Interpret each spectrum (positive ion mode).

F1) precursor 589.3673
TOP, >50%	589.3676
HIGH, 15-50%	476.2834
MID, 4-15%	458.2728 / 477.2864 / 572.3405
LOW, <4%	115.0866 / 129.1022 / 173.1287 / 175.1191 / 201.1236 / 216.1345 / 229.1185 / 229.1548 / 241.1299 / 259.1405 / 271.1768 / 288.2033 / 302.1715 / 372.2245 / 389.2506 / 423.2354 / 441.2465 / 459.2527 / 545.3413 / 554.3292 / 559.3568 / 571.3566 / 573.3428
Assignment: Ion C25H49N8O8+, likely [M+H]+ of C25H48N8O8; structure open. Estimated probability 0.98. Retention 133 s.

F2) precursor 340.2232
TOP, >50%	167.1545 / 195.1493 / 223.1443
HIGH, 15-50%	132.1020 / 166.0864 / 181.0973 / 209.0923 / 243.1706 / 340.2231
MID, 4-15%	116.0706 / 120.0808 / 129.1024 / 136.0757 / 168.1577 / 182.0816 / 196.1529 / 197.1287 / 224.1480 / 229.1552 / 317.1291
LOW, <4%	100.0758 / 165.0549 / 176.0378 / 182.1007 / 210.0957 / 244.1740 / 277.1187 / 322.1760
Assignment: Ion C17H30N3O4+, likely [M+H]+ of C17H29N3O4; structure open. Estimated probability 0.98. Retention 137 s.

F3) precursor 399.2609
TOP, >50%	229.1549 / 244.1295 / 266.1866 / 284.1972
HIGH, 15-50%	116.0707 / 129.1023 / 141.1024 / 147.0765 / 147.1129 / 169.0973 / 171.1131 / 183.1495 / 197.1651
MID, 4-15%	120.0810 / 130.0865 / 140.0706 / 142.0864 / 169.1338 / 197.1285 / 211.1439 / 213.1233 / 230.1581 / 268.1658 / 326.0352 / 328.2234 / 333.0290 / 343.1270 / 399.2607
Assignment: Ion C19H35N4O5+, likely [M+H]+ of C19H34N4O5; structure open. Estimated probability 0.94. Retention 138 s.

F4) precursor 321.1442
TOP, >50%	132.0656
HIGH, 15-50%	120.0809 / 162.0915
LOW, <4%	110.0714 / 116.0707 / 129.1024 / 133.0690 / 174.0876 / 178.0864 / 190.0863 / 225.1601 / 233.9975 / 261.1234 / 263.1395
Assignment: Ion C16H21N2O5+, likely [M+H]+ of C16H20N2O5; structure open. Likely class: Carboxylic acids and derivatives. Estimated probability 0.96. Retention 147 s.
Chance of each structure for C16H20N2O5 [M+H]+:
CC(=O)NC(Cc1ccccc1)C(=O)N1CC(O)CC1C(=O)O (in silico) 23%
other 77%

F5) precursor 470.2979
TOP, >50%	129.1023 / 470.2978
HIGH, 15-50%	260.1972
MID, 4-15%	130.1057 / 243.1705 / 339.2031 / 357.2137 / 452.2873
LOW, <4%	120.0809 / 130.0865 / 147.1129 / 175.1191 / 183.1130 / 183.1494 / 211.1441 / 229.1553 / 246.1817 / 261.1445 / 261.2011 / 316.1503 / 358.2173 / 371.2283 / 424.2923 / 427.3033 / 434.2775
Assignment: Composition C22H40N5O6+; not identified further. Estimated probability 0.91. Retention 151 s.

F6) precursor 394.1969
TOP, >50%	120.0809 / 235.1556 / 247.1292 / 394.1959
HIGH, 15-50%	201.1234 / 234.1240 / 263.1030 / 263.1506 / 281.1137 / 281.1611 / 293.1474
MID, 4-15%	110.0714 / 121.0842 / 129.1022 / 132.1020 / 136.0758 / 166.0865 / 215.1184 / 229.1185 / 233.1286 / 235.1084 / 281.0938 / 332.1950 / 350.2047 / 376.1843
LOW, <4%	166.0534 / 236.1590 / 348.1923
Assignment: Ion C19H28N3O6+, likely [M+H]+ of C19H27N3O6; structure open. Estimated probability 0.99. Retention 155 s.

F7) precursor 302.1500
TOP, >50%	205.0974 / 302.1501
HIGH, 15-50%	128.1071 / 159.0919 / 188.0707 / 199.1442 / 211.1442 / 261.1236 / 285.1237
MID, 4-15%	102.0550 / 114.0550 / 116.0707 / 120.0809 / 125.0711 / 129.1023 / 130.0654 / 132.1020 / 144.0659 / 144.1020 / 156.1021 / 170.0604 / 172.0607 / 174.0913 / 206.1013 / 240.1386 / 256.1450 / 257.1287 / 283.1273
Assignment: Composition C16H20N3O3+; not identified further. Likely class: Carboxylic acids and derivatives. Estimated probability 1.00. Retention 140 s.

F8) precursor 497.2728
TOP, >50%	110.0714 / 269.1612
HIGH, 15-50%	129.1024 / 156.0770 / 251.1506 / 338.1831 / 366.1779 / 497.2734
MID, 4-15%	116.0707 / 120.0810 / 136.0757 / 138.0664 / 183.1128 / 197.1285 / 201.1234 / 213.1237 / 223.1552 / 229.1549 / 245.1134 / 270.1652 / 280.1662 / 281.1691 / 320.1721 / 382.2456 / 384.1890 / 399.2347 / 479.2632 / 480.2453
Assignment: Ion C22H37N6O7+, likely [M+H]+ of C22H36N6O7; structure open. Likely class: Polypeptides. Estimated probability 0.98. Retention 158 s.

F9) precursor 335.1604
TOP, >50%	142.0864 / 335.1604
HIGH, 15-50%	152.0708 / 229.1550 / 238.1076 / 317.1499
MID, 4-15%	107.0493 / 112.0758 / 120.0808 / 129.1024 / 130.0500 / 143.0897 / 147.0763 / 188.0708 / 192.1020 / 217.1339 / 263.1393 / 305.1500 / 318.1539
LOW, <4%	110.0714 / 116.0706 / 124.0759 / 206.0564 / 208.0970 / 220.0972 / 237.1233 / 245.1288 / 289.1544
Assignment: Ion C17H23N2O5+, likely [M+H]+ of C17H22N2O5; structure open. Likely class: Carboxylic acids and derivatives. Estimated probability 0.98. Retention 127 s.

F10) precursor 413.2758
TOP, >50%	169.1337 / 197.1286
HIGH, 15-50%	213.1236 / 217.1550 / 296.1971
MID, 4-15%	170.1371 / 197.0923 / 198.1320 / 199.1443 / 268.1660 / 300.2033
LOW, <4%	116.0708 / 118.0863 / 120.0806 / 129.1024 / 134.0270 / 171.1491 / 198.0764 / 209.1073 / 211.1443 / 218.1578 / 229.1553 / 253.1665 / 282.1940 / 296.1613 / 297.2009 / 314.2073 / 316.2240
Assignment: Ion C20H37N4O5+, likely [M+H]+ of C20H36N4O5; structure open. Likely class: Polypeptides. Estimated probability 0.98. Retention 151 s.
Chance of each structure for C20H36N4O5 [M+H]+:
CC(C)C(NC(=O)C(NC(=O)C(NC(=O)C1CCCN1)C(C)C)C(C)C)C(=O)O (in silico) 19%
other 81%

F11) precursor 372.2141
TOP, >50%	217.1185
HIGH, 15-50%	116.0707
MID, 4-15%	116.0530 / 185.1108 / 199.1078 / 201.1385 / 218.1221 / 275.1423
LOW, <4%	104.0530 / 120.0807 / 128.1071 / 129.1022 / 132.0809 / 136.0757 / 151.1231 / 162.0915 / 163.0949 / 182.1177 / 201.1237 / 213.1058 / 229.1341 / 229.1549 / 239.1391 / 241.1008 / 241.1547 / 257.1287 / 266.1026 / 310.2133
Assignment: Not annotated. Retention 157 s.

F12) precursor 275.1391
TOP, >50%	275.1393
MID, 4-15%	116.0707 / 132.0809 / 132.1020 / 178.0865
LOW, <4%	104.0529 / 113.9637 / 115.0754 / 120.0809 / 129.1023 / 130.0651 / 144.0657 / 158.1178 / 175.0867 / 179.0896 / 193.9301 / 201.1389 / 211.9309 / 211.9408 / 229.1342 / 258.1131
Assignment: Ion C15H19N2O3+, likely [M+H]+ of C15H18N2O3; structure open. Likely class: Carboxylic acids and derivatives. Estimated probability 0.87. Retention 132 s.
Chance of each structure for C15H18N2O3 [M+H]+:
O=C(O)C1CCCN1C(=O)C1Cc2ccccc2CN1 12%
O=C(O)C1Cc2ccccc2CN1C(=O)C1CCCN1 6%
other 82%

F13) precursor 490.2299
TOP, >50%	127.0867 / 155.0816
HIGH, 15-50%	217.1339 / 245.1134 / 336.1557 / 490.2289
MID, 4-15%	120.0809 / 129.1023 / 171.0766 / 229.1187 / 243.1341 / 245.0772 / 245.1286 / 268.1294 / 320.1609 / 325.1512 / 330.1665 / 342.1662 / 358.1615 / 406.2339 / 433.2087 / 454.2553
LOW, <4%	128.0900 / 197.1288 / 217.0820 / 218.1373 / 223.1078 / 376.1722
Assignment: Ion C23H32N5O7+, likely [M+H]+ of C23H31N5O7; structure open. Likely class: Polypeptides. Estimated probability 0.95. Retention 127 s.
Chance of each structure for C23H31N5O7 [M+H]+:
NCC(=O)N1CCCC1C(=O)N1CC(O)CC1C(=O)NCC(=O)NC(Cc1ccccc1)C(=O)O (in silico) 19%
other 81%

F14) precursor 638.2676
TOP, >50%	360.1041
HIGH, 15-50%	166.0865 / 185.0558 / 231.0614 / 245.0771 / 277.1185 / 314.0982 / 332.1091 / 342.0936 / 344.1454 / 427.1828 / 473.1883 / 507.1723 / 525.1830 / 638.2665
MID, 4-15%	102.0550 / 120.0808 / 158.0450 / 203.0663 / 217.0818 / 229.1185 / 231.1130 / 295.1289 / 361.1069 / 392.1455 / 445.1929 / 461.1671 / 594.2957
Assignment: Ion C28H40N5O12+, likely [M+H]+ of C28H39N5O12; structure open. Likely class: Carboxylic acids and derivatives. Estimated probability 1.00. Retention 145 s.

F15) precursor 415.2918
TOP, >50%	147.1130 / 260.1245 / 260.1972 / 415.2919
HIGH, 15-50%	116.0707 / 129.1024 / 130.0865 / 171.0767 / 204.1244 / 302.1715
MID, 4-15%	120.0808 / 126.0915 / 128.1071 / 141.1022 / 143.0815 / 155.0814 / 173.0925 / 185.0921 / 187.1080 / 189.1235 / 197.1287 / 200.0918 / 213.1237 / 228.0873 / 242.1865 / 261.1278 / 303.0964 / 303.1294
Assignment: Ion C20H39N4O5+, likely [M+H]+ of C20H38N4O5; structure open. Likely class: Polypeptides. Estimated probability 0.92. Retention 146 s.

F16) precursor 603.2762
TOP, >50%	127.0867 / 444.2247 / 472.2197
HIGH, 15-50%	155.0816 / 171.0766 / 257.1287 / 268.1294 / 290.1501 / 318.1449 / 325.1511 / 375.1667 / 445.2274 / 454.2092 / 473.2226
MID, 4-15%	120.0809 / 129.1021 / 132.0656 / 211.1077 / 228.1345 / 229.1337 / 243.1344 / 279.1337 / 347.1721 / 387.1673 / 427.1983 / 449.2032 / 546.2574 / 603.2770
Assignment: Ion C28H39N6O9+, likely [M+H]+ of C28H38N6O9; structure open. Estimated probability 0.98. Retention 127 s.
Chance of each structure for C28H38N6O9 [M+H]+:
NCC(=O)N1CCCC1C(=O)N1CC(O)CC1C(=O)NCC(=O)NC(Cc1ccccc1)C(=O)N1CC(O)CC1C(=O)O (in silico) 17%
NCC(=O)N1CCCC1C(=O)NC(Cc1ccc(O)cc1)C(=O)NCC(=O)N1CCCC1C(=O)N1CC(O)CC1C(=O)O 3%
other 80%

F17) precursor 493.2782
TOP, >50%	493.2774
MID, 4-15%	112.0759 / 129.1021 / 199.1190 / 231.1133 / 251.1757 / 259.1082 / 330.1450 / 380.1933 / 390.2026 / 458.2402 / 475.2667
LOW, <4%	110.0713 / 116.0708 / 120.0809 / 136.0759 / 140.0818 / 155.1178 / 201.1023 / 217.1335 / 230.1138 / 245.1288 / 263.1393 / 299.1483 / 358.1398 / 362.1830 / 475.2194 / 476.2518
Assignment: Ion C23H37N6O6+, likely [M+H]+ of C23H36N6O6; structure open. Estimated probability 0.91. Retention 139 s.

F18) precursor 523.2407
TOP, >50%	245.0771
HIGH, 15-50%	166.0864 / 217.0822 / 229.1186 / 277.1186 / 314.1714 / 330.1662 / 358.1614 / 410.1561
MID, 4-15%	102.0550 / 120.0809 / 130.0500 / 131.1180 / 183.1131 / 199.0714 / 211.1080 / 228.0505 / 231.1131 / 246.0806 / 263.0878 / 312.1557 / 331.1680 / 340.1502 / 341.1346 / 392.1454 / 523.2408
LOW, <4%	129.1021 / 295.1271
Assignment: Ion C24H35N4O9+, likely [M+H]+ of C24H34N4O9; structure open. Estimated probability 1.00. Retention 141 s.

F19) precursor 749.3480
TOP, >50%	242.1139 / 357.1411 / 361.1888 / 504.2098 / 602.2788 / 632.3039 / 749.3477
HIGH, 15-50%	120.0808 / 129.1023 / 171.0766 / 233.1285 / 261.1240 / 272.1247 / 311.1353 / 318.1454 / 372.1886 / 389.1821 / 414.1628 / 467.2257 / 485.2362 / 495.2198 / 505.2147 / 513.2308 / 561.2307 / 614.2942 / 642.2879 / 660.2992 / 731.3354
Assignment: Ion C33H49N8O12+, likely [M+H]+ of C33H48N8O12; structure open. Estimated probability 0.91. Retention 135 s.

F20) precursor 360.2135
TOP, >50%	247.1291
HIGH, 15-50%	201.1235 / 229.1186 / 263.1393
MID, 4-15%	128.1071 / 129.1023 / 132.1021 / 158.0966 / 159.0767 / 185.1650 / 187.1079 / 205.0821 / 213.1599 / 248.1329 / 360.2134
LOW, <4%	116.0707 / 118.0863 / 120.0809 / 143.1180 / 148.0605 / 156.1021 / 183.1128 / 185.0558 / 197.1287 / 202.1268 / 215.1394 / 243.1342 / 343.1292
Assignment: Ion C16H30N3O6+, likely [M+H]+ of C16H29N3O6; structure open. Estimated probability 0.97. Retention 128 s.

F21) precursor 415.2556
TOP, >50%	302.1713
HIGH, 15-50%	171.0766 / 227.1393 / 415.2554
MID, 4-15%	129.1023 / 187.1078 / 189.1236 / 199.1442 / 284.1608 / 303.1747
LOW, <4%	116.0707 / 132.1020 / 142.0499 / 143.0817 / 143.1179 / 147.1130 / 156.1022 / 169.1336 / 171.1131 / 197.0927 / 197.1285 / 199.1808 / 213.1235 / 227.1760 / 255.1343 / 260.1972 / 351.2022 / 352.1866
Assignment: Ion C19H35N4O6+, likely [M+H]+ of C19H34N4O6; structure open. Likely class: Carboxylic acids and derivatives. Estimated probability 0.93. Retention 154 s.

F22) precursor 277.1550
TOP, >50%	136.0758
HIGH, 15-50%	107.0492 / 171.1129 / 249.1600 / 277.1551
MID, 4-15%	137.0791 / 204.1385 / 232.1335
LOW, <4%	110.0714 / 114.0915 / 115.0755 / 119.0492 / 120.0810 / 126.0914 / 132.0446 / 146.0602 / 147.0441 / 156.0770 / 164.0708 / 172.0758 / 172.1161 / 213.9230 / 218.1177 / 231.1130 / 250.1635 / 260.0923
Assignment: Composition C15H21N2O3+; not identified further. Likely class: Carboxylic acids and derivatives. Estimated probability 1.00. Retention 132 s.

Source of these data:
Organism or sample type: Variovorax sp. GV035
Mass spectrometer: Q Exactive
Sample metadata: medium: R2A; method: C18 reverse phase, positive mode, Q Exactive; strain: Variovorax sp. GV035; extract: methanol-water (1:1); material: culture supernatant
Project: Populus trees 153 microbial isolates
Accession: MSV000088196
